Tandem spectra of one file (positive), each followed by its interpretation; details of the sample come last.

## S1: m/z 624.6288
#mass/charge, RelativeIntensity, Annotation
57.0707, 1.000, C4H9+
69.0702, 0.186, C5H9+
71.0849, 0.198, C5H11+
74.0463, 0.186, 
74.0602, 0.195, C3H8NO+
85.1003, 0.244, C6H13+
88.0756, 0.227, C4H10NO+
121.0993, 0.244, 
311.2934, 0.352, C20H39O2+
340.3560, 0.400, C22H46NO+
Annotation: The ion is C40H82NO3+. Likely class: Fatty Acyls. Confidence 0.99. Retention time: 13.1 min.
Chance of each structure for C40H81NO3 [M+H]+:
  0.48 2-[2-hydroxyethyl(octadecyl)amino]ethyl octadecanoate, CCCCCCCCCCCCCCCCCCN(CCO)CCOC(=O)CCCCCCCCCCCCCCCCC
  0.52 something else

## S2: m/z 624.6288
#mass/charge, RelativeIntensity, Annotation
57.0697, 1.000, C4H9+
58.0667, 0.139, 
70.0653, 0.301, C4H8N+
71.0859, 0.260, C5H11+
88.0753, 0.656, C4H10NO+
89.0791, 0.121, 
93.0694, 0.184, C7H9+
102.0908, 0.105, C5H12NO+
311.2930, 0.370, C20H39O2+
340.3567, 0.181, C22H46NO+
Annotation: The ion is C40H82NO3+. Likely class: Fatty Acyls. Confidence 0.99. Retention time: 14.0 min.
Chance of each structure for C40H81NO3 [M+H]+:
  0.48 2-[2-hydroxyethyl(octadecyl)amino]ethyl octadecanoate, CCCCCCCCCCCCCCCCCCN(CCO)CCOC(=O)CCCCCCCCCCCCCCCCC
  0.52 something else

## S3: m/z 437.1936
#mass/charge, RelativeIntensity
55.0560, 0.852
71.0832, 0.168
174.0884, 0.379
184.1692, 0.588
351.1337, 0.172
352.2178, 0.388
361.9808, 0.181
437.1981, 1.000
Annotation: Unassigned. Retention time: 13.9 min.

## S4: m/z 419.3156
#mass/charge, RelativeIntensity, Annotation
55.0553, 0.137, 
57.0700, 0.467, C4H9+
71.0859, 0.720, C5H11+
72.0887, 0.128, 
85.1006, 0.087, C6H13+
149.0229, 1.000, C8H5O3+
149.0952, 0.050, C10H13O+
150.0262, 0.043, 
253.1431, 0.056, C14H21O4+
379.0555, 0.057, 
Annotation: Formula only (level 4): ion C26H43O4+; adduct uncertain. Retention time: 13.1 min.

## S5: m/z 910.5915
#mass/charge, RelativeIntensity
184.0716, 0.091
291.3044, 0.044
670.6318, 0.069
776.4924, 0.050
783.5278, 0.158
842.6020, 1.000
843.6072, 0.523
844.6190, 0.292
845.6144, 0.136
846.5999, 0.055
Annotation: No annotation. Retention time: 14.2 min.

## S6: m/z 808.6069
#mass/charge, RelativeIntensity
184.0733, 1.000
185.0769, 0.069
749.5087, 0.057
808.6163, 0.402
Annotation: Unassigned. Retention time: 14.3 min.

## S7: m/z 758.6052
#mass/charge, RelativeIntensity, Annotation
60.0811, 0.057, C3H10N+
86.0964, 0.233, C5H12N+
125.0002, 0.150, C2H6O4P+
184.0735, 1.000, C5H15NO4P+
Annotation: The ion is C43H85NO7P+. Likely class: Glycerophospholipids. Confidence 0.99. Retention time: 14.2 min.

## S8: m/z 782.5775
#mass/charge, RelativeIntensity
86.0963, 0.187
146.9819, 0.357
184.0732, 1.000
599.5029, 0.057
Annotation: Unknown. Retention time: 14.3 min.

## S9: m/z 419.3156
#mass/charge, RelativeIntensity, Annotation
55.0546, 0.103, 
57.0701, 0.245, C4H9+
65.0393, 0.323, C5H5+
71.0845, 0.213, C5H11+
93.0335, 0.249, C6H5O+
121.0274, 0.512, C7H5O2+
149.0239, 1.000, C8H5O3+
185.0390, 0.094, 
226.1538, 0.151, 
Annotation: C26H42O4, seen as [M+H]+. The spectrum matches Diisononyl phthalate, CC(C)CCCCCCOC(=O)c1ccccc1C(=O)OCCCCCCC(C)C (MSI level 2). A positional isomer or stereoisomer could give the same spectrum. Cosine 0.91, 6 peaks. Retention time: 13.3 min.

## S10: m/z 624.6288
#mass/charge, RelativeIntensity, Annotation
57.0703, 1.000, C4H9+
70.0643, 0.196, C4H8N+
71.0860, 0.562, C5H11+
88.0746, 0.448, 
102.0906, 0.455, C5H12NO+
106.0862, 0.213, C4H12NO2+
169.0976, 0.183, 
311.2940, 0.585, C20H39O2+
322.3451, 0.179, C22H44N+
340.3587, 0.313, C22H46NO+
Annotation: The ion is C40H82NO3+. Likely class: Fatty Acyls. Confidence 0.99. Retention time: 13.9 min.
Chance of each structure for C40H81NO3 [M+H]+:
  0.48 2-[2-hydroxyethyl(octadecyl)amino]ethyl octadecanoate, CCCCCCCCCCCCCCCCCCN(CCO)CCOC(=O)CCCCCCCCCCCCCCCCC
  0.52 something else

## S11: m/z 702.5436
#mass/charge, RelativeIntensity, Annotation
184.0730, 0.101, C5H15NO4P+
325.2735, 1.000, C20H37O3+
326.2765, 0.263, 
339.2888, 0.825, C21H39O3+
340.2924, 0.253, 
364.2612, 0.267, C18H39NO4P+
378.2764, 0.316, C19H41NO4P+
563.5402, 0.572, C37H71O3+
564.5438, 0.158, 
702.5423, 0.104, precursor
Annotation: The ion is C39H77NO7P+. Confidence 1.00. Retention time: 14.4 min.

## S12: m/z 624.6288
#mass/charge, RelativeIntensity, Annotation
57.0701, 1.000, C4H9+
70.0650, 0.581, C4H8N+
71.0843, 0.324, 
85.1009, 0.987, C6H13+
88.0756, 0.380, C4H10NO+
102.0913, 0.455, C5H12NO+
106.0711, 0.312, 
121.0992, 0.282, 
311.2929, 0.608, C20H39O2+
340.3585, 0.521, C22H46NO+
Annotation: The ion is C40H82NO3+. Confidence 0.99. Retention time: 13.1 min.
Chance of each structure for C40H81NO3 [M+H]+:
  0.48 2-[2-hydroxyethyl(octadecyl)amino]ethyl octadecanoate, CCCCCCCCCCCCCCCCCCN(CCO)CCOC(=O)CCCCCCCCCCCCCCCCC
  0.52 something else

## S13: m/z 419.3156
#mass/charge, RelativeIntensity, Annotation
57.0703, 0.759, C4H9+
65.0383, 0.326, C5H5+
66.0416, 0.348, 
71.0855, 0.399, C5H11+
93.0322, 0.793, 
94.0369, 0.182, 
121.0275, 0.892, C7H5O2+
133.1010, 0.347, 
149.0218, 1.000, 
186.0472, 0.174, 
Annotation: Putatively Diisononyl phthalate (C26H42O4, [M+H]+): C(CCCOC(=O)c1ccccc1C(=O)OCCCCCCC(C)C)CCC(C)C A positional isomer or stereoisomer could give the same spectrum. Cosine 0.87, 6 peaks. Retention time: 13.8 min.

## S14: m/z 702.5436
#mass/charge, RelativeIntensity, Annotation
184.0738, 0.121, C5H15NO4P+
325.2736, 0.937, C20H37O3+
326.2780, 0.222, 
339.2897, 1.000, C21H39O3+
340.2939, 0.192, 
364.2610, 0.288, C18H39NO4P+
378.2773, 0.366, 
379.2810, 0.127, 
563.5373, 0.374, C37H71O3+
564.5455, 0.170, 
Annotation: The ion is C39H77NO7P+. Likely class: Glycerophospholipids. Confidence 1.00. Retention time: 14.3 min.

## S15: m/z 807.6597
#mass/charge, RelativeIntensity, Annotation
184.0735, 1.000, C5H15NO4P+
185.0771, 0.052, 
807.6591, 0.291, precursor
Annotation: The ion is C44H92N2O8P+. Likely class: Glycerophospholipids. Confidence 1.00. Retention time: 14.4 min.

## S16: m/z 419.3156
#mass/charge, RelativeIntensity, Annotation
57.0702, 0.546, C4H9+
65.0375, 0.135, 
71.0863, 0.409, C5H11+
72.0872, 0.146, 
73.0287, 0.161, 
85.1012, 0.319, C6H13+
149.0232, 1.000, C8H5O3+
150.0239, 0.082, 
259.1292, 0.126, 
262.0761, 0.055, 
Annotation: Diisononyl phthalate, C26H42O4, [M+H]+, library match (level 2). SMILES CC(C)CCCCCCOC(=O)c1ccccc1C(=O)OCCCCCCC(C)C Could also be Maxacalcitol (C=C1C(=CC=C2CCCC3(C)C2CCC3C(C)OCCC(C)(C)O)CC(O)CC1O). Class: Benzenoids > Benzene and substituted derivatives. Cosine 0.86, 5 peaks. Retention time: 13.2 min.

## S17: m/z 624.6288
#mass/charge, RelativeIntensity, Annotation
57.0704, 1.000, C4H9+
67.0532, 0.107, C5H7+
70.0648, 0.213, C4H8N+
71.0852, 0.290, C5H11+
85.1006, 0.120, C6H13+
88.0756, 0.532, C4H10NO+
102.0915, 0.164, C5H12NO+
311.2956, 0.338, C20H39O2+
340.3583, 0.331, C22H46NO+
358.3706, 0.136, 
Annotation: The ion is C40H82NO3+. Likely class: Fatty Acyls. Confidence 0.99. Retention time: 14.0 min.
Chance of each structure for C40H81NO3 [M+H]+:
  0.48 2-[2-hydroxyethyl(octadecyl)amino]ethyl octadecanoate, CCCCCCCCCCCCCCCCCCN(CCO)CCOC(=O)CCCCCCCCCCCCCCCCC
  0.52 something else

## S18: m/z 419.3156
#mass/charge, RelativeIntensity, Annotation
57.0692, 0.521, C4H9+
69.0688, 0.065, 
71.0856, 0.119, C5H11+
72.0893, 0.126, 
85.1006, 0.089, C6H13+
121.0261, 0.141, 
149.0236, 1.000, C8H5O3+
150.0254, 0.096, 
262.0788, 0.080, 
Annotation: Neutral formula C26H42O4 ([M+H]+); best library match Diisononyl phthalate, SMILES CC(C)CCCCCCOC(=O)c1ccccc1C(=O)OCCCCCCC(C)C. No standard was run, so an isomer is possible. Compound class: Benzene and substituted derivatives. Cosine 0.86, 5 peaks. Retention time: 13.8 min.

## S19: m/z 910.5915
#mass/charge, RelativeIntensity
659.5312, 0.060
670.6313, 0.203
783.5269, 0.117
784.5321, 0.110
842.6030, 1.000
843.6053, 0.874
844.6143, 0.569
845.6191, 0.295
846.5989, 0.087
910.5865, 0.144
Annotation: Unassigned. Retention time: 14.2 min.

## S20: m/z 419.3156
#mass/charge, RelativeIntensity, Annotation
57.0696, 0.552, C4H9+
71.0850, 1.000, C5H11+
85.1006, 0.780, C6H13+
89.0588, 0.083, 
93.0691, 0.139, C7H9+
149.0227, 0.838, C8H5O3+
270.2415, 0.074, 
Annotation: The ion is best explained as C26H43O4+. Retention time: 13.4 min.

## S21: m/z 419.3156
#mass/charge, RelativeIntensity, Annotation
57.0700, 1.000, C4H9+
65.0386, 0.514, C5H5+
71.0846, 0.154, C5H11+
121.0283, 0.628, C7H5O2+
149.0234, 0.490, C8H5O3+
150.0270, 0.100, 
215.0430, 0.058, 
Annotation: Level 2: Diisononyl phthalate | C26H42O4 | [M+H]+ | CC(C)CCCCCCOC(=O)c1ccccc1C(=O)OCCCCCCC(C)C Isomers are not excluded. Class: Benzene and substituted derivatives. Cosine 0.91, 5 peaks. Retention time: 13.1 min.

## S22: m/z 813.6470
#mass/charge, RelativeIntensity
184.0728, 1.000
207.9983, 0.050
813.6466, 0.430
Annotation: No confident match or formula. Retention time: 14.8 min.

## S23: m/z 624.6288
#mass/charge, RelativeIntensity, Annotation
55.0544, 0.345, C4H7+
57.0705, 1.000, C4H9+
69.0695, 0.318, C5H9+
70.0648, 0.438, C4H8N+
71.0861, 0.368, C5H11+
85.1000, 0.247, 
88.0752, 0.801, C4H10NO+
179.0828, 0.315, 
311.2964, 0.398, 
340.3567, 0.357, C22H46NO+
Annotation: The ion is C40H82NO3+. Confidence 0.99. Retention time: 13.3 min.
Chance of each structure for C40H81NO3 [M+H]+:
  0.48 2-[2-hydroxyethyl(octadecyl)amino]ethyl octadecanoate, CCCCCCCCCCCCCCCCCCN(CCO)CCOC(=O)CCCCCCCCCCCCCCCCC
  0.52 something else

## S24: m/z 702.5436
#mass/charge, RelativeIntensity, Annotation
57.0689, 0.108, C4H9+
81.0686, 0.121, 
184.0734, 0.200, C5H15NO4P+
325.2727, 1.000, C20H37O3+
326.2755, 0.242, 
339.2888, 0.860, C21H39O3+
340.2929, 0.291, 
364.2607, 0.286, C18H39NO4P+
378.2779, 0.286, 
563.5395, 0.345, C37H71O3+
Annotation: The ion is C39H77NO7P+. Likely class: Glycerophospholipids. Confidence 1.00. Retention time: 14.3 min.

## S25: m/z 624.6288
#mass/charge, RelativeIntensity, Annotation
57.0702, 0.776, C4H9+
69.0701, 0.373, C5H9+
70.0648, 1.000, C4H8N+
71.0858, 0.398, C5H11+
88.0754, 0.463, C4H10NO+
97.1005, 0.317, C7H13+
102.0913, 0.418, C5H12NO+
106.0868, 0.309, C4H12NO2+
311.2962, 0.464, 
340.3569, 0.472, C22H46NO+
Annotation: The ion is C40H82NO3+. Confidence 0.99. Retention time: 14.0 min.
Chance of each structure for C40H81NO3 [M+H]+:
  0.48 2-[2-hydroxyethyl(octadecyl)amino]ethyl octadecanoate, CCCCCCCCCCCCCCCCCCN(CCO)CCOC(=O)CCCCCCCCCCCCCCCCC
  0.52 something else

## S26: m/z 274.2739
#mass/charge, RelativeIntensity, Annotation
55.0536, 0.392, C4H7+
57.0707, 1.000, C4H9+
70.0650, 0.511, C4H8N+
93.0443, 0.053, 
161.2087, 0.065, 
162.1019, 0.213, 
163.1197, 0.352, 
173.1071, 0.349, 
175.1074, 0.104, 
218.0702, 0.307, 
Annotation: C16H36NO2+; most likely C16H35NO2 as [M+H]+. No structure assigned. Confidence 0.92. Retention time: 14.1 min.
Chance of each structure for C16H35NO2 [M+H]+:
  0.44 Lauryldiethanolamine, CCCCCCCCCCCCN(CCO)CCO
  0.56 something else

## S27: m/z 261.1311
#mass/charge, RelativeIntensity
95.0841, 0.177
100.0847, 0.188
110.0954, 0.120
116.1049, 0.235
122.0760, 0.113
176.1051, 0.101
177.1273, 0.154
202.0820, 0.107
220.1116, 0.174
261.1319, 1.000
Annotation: Not annotated. Retention time: 14.0 min.

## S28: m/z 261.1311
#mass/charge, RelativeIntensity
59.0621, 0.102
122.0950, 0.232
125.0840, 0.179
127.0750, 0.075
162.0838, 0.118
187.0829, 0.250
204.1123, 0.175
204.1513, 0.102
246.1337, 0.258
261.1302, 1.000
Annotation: No confident match or formula. Retention time: 14.0 min.

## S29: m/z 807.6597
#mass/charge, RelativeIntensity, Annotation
57.0704, 0.103, C4H9+
60.0812, 0.116, C3H10N+
86.0968, 0.338, C5H12N+
124.9997, 0.148, C2H6O4P+
184.0737, 1.000, C5H15NO4P+
185.0767, 0.090, 
Annotation: The ion is C44H92N2O8P+. Likely class: Glycerophospholipids. Confidence 1.00. Retention time: 14.8 min.

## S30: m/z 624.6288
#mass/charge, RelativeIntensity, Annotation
55.0543, 0.238, C4H7+
57.0693, 0.832, C4H9+
70.0646, 0.300, C4H8N+
88.0754, 1.000, C4H10NO+
99.0802, 0.168, C6H11O+
102.0902, 0.168, 
311.2932, 0.475, C20H39O2+
341.3586, 0.163, 
342.3597, 0.127, 
582.5916, 0.128, 
Annotation: The ion is C40H82NO3+. Likely class: Fatty Acyls. Confidence 0.99. Retention time: 13.7 min.
Chance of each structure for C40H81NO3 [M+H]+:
  0.48 2-[2-hydroxyethyl(octadecyl)amino]ethyl octadecanoate, CCCCCCCCCCCCCCCCCCN(CCO)CCOC(=O)CCCCCCCCCCCCCCCCC
  0.52 something else

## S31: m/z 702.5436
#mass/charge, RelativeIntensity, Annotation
55.0548, 0.795, C4H7+
69.0695, 0.468, C5H9+
71.0857, 0.734, C5H11+
83.0856, 0.568, C6H11+
85.1011, 0.537, C6H13+
97.1008, 1.000, C7H13+
135.1172, 0.430, C10H15+
184.0710, 0.437, 
325.2718, 0.558, C20H37O3+
339.2903, 0.560, C21H39O3+
Annotation: The ion is C39H77NO7P+. Likely class: Glycerophospholipids. Confidence 0.97. Retention time: 14.2 min.

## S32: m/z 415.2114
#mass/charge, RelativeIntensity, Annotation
91.0538, 0.302, C7H7+
92.0617, 0.079, 
93.0711, 0.214, 
103.0511, 0.094, 
115.0539, 0.130, C9H7+
119.0847, 1.000, C9H11+
120.0877, 0.095, 
149.0200, 0.209, 
203.0852, 0.093, C16H11+
246.0888, 0.148, C14H14O4+•
Annotation: The ion is C24H31O6+. Confidence 0.91. Retention time: 13.3 min.
Chance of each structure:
  0.44 Schizandrin, COc1cc2c(c(OC)c1OC)-c1c(cc(OC)c(OC)c1OC)CC(C)(O)C(C)C2 as [M+H-H2O]+
  0.09 CCc1ccc(C2OC3COC(c4ccc(CC)cc4)OC3C(C(O)CO)O2)cc1 as [M+H]+
  0.47 something else

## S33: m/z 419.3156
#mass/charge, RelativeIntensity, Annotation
57.0707, 1.000, C4H9+
65.0384, 0.067, C5H5+
93.0340, 0.419, C6H5O+
101.0583, 0.072, 
121.0285, 0.524, C7H5O2+
149.0234, 0.407, C8H5O3+
185.0440, 0.076, 
Annotation: C26H42O4, seen as [M+H]+. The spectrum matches Diisononyl phthalate, CC(C)CCCCCCOC(=O)c1ccccc1C(=O)OCCCCCCC(C)C (MSI level 2). Regioisomers cannot be ruled out by MS2. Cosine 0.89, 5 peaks. Retention time: 13.4 min.

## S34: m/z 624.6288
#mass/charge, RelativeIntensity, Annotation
55.0547, 0.345, C4H7+
56.0576, 0.161, 
57.0692, 1.000, C4H9+
70.0653, 0.289, C4H8N+
71.0859, 0.386, C5H11+
85.1009, 0.190, C6H13+
88.0760, 0.178, C4H10NO+
311.2966, 0.289, 
312.3022, 0.160, 
340.3591, 0.228, C22H46NO+
Annotation: The ion is C40H82NO3+. Likely class: Fatty Acyls. Confidence 0.99. Retention time: 13.4 min.
Chance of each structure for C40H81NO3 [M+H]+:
  0.48 2-[2-hydroxyethyl(octadecyl)amino]ethyl octadecanoate, CCCCCCCCCCCCCCCCCCN(CCO)CCOC(=O)CCCCCCCCCCCCCCCCC
  0.52 something else

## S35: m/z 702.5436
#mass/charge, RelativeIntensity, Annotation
184.0724, 0.423, C5H15NO4P+
325.2740, 0.928, C20H37O3+
326.2756, 0.222, 
339.2889, 1.000, C21H39O3+
340.2917, 0.275, 
364.2606, 0.291, C18H39NO4P+
378.2783, 0.483, 
563.5420, 0.501, C37H71O3+
564.5432, 0.535, 
702.5427, 0.218, precursor
Annotation: The ion is C39H77NO7P+. Likely class: Glycerophospholipids. Confidence 1.00. Retention time: 14.2 min.

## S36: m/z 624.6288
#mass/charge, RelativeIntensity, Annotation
57.0706, 1.000, C4H9+
71.0842, 0.395, 
85.1016, 0.248, C6H13+
88.0752, 0.936, C4H10NO+
89.0595, 0.206, 
95.0835, 0.356, 
102.0899, 0.216, 
311.2958, 0.227, C20H39O2+
313.3043, 0.213, 
340.3619, 0.241, 
Annotation: The ion is C40H82NO3+. Likely class: Fatty Acyls. Confidence 0.99. Retention time: 14.2 min.
Chance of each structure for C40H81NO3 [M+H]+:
  0.48 2-[2-hydroxyethyl(octadecyl)amino]ethyl octadecanoate, CCCCCCCCCCCCCCCCCCN(CCO)CCOC(=O)CCCCCCCCCCCCCCCCC
  0.52 something else

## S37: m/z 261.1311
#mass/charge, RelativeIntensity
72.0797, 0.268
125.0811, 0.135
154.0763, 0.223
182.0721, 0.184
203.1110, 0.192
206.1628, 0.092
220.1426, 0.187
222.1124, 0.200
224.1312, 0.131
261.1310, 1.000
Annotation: Unassigned. Retention time: 14.0 min.

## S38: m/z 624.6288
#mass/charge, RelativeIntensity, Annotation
57.0696, 0.979, C4H9+
69.0692, 0.458, C5H9+
70.0649, 1.000, C4H8N+
71.0675, 0.528, 
71.0850, 0.786, C5H11+
83.0861, 0.530, C6H11+
88.0756, 0.417, C4H10NO+
97.1003, 0.444, C7H13+
311.2917, 0.791, 
312.2982, 0.612, 
Annotation: The ion is C40H82NO3+. Likely class: Fatty Acyls. Confidence 0.99. Retention time: 13.3 min.
Chance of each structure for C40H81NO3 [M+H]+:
  0.48 2-[2-hydroxyethyl(octadecyl)amino]ethyl octadecanoate, CCCCCCCCCCCCCCCCCCN(CCO)CCOC(=O)CCCCCCCCCCCCCCCCC
  0.52 something else

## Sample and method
Species: Tunicata
Instrument: 6545 Q-TOF LC/MS
Study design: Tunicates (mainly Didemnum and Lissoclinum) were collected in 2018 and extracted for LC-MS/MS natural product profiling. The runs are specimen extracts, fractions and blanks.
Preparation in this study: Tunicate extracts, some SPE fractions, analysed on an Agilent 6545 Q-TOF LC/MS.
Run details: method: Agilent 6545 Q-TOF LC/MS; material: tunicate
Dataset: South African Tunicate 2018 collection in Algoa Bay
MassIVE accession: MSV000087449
